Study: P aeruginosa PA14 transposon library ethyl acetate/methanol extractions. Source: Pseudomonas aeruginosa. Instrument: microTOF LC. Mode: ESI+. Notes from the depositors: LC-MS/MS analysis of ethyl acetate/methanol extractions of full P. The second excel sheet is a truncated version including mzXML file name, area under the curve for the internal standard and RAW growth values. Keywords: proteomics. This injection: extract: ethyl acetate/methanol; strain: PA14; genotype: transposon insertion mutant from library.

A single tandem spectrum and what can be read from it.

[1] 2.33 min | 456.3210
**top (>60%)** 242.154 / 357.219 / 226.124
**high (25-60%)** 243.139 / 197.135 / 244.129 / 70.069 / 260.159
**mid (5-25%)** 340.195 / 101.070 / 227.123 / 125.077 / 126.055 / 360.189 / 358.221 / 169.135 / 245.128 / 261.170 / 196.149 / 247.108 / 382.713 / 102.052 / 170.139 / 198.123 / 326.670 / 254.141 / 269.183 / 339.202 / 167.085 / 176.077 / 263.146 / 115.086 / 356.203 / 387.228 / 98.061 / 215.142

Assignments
1 (456.3210): Ion formula C22H42N5O5+; adduct and structure open. This ion alone may not settle the call.
Assigned peaks: 98.061 C5H8NO+; 115.086 C5H11N2O+; 126.055 C6H8NO2+; 167.085 C13H11+; 169.135 C9H17N2O+; 170.139 C7H16N5+; 198.123 C9H16N3O2+; 215.142 C15H19O+; 226.124 C15H16NO+; 242.154 C16H20NO+; 243.139 C16H19O2+; 244.129 C10H18N3O4+; 245.128 C14H17N2O2+; 247.108 C13H15N2O3+; 254.141 C13H20NO4+; 260.159 C11H22N3O4+; 261.170 C13H25O5+; 339.202 C16H27N4O4+; 340.195 C15H26N5O4+
